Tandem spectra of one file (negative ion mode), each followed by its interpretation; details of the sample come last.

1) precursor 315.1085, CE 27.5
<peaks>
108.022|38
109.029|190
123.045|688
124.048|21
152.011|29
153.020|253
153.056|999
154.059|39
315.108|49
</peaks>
Main product ions: 153.056 C8H9O3-, 123.045 C7H7O2-. Composition C14H19O8-; not identified further. Class: Organooxygen compounds. Confidence 1.00.

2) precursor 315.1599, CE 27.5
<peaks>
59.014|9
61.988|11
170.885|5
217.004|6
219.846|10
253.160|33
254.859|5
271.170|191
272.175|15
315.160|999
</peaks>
Likely formula C19H24O4 ([M-H]-, ion C19H23O4-). Confidence 0.95.
Structure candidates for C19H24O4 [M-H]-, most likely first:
gibberellin A9, C=C1CC23CC1CCC2C12CCCC(C)(C(=O)O1)C2C3C(=O)O: 11%
not listed: 89%

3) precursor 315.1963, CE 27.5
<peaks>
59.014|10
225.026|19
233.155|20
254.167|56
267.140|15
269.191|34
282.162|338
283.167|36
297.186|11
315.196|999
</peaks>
Fragment formulas: 269.191 C19H25O-, 267.140 C18H19O2-, 233.155 C15H21O2-. Composition C20H27O3-; not identified further. Confidence 1.00.

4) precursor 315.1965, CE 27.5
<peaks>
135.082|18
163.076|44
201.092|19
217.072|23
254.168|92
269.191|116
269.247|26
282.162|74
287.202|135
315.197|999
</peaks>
Composition C20H27O3-; not identified further. Confidence 1.00.

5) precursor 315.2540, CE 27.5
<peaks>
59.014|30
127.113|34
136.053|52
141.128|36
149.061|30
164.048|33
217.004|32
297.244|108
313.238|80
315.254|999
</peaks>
Composition C18H35O4-; not identified further. Class: Fatty Acyls. Confidence 1.00.

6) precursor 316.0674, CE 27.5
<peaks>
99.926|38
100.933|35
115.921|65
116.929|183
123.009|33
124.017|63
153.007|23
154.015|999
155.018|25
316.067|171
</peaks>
Likely formula C12H15NO9 ([M-H]-, ion C12H14NO9-). Class: Organooxygen compounds. Confidence 0.97.
Structure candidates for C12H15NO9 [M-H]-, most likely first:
O=[N+]([O-])c1ccc(O)c(OC2OC(CO)C(O)C(O)C2O)c1 (in silico): 7%
O=[N+]([O-])c1ccc(OC2OC(CO)C(O)C(O)C2O)c(O)c1 (in silico): 6%
not listed: 87%

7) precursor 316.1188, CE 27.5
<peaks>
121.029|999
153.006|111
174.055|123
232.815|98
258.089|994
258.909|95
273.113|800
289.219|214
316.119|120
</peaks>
Assigned ions: 273.113 C16H17O4-, 121.029 C7H5O2-. Best ion formula, uncertain: C17H18NO5-. Confidence 0.73.

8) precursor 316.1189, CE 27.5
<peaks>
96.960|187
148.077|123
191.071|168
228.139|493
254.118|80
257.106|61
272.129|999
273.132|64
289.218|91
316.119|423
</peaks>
Peaks explained: 272.129 C16H18NO3-, 228.139 C15H18NO-, 191.071 C11H11O3-, 148.077 C9H10NO-. Likely formula C17H19NO5 ([M-H]-, ion C17H18NO5-). Confidence 0.97.

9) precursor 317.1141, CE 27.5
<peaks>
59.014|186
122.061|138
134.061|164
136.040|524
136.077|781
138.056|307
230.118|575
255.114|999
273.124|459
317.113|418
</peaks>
Likely formula C16H18N2O5 ([M-H]-, ion C16H17N2O5-). Confidence 0.93.
Structure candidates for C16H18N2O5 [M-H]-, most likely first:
C=CC1=C(C)C(=O)NC1(O)C=C1NC(=O)C(CCC(=O)O)=C1C: 16%
C=CC1=C(C)C(O)(C=C2NC(=O)C(CCC(=O)O)=C2C)NC1=O: 11%
C=CC1=C(C)C(=CC2(O)NC(=O)C(CCC(=O)O)=C2C)NC1=O: 5%
not listed: 68%

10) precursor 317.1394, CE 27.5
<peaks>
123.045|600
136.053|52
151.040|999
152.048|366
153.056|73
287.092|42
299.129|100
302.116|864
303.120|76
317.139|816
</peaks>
Likely formula C18H22O5 ([M-H]-, ion C18H21O5-). Confidence 1.00.

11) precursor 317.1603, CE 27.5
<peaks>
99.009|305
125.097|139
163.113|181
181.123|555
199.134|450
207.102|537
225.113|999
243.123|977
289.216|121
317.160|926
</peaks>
Composition C15H25O7-; not identified further. Confidence 1.00.

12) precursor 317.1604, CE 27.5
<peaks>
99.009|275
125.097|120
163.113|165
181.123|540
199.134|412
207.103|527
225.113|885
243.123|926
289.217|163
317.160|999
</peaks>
Composition C15H25O7-; not identified further. Confidence 1.00.

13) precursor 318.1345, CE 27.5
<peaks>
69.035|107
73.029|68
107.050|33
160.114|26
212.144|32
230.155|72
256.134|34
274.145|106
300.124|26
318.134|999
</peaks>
Likely formula C17H21NO5 ([M-H]-, ion C17H20NO5-). Confidence 0.99.
Structure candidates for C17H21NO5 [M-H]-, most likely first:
C=C1CC(C2CCC3N2C(=O)CCC32CC(C)C(=O)O2)OC1=O: 41%
not listed: 59%

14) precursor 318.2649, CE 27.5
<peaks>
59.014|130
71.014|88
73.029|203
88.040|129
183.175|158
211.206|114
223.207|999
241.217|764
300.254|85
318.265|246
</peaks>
Likely formula C17H37NO4 ([M-H]-, ion C17H36NO4-). Confidence 0.98.

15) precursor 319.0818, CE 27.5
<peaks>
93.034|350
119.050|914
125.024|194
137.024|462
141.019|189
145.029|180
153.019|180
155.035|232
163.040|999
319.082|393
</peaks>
Composition C16H15O7-; not identified further. Class: Cinnamic acids and derivatives. Confidence 1.00.

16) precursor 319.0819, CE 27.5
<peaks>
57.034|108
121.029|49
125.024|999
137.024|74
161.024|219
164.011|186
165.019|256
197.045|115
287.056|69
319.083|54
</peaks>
Likely formula C16H16O7 ([M-H]-, ion C16H15O7-). Confidence 1.00.
Structure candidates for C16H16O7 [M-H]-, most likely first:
COC1(O)Cc2c(O)cc(O)cc2OC1c1ccc(O)c(O)c1: 19%
COC1(c2ccc(O)c(O)c2)Oc2cc(O)cc(O)c2CC1O: 17%
COC1(O)c2ccc(O)cc2OC(c2ccc(O)c(O)c2)C1O: 4%
not listed: 60%

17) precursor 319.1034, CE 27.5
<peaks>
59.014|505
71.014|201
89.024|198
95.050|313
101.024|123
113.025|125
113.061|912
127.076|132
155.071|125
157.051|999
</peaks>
Likely formula C13H20O9 ([M-H]-, ion C13H19O9-). Confidence 0.97.

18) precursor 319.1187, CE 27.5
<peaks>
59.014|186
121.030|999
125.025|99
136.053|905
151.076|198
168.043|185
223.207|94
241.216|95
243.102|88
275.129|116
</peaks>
Likely formula C17H20O6 ([M-H]-, ion C17H19O6-). Confidence 0.94.

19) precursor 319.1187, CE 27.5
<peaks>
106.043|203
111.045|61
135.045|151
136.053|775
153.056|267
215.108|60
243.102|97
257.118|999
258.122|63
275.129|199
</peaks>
Likely formula C17H20O6 ([M-H]-, ion C17H19O6-). Confidence 0.89.

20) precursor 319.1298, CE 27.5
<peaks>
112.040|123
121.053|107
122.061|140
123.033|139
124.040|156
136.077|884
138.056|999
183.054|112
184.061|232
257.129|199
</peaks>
Likely formula C16H20N2O5 ([M-H]-, ion C16H19N2O5-). Confidence 0.96.

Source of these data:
Source given for the study: Stemona japonica
Acquired on: Q Exactive
Data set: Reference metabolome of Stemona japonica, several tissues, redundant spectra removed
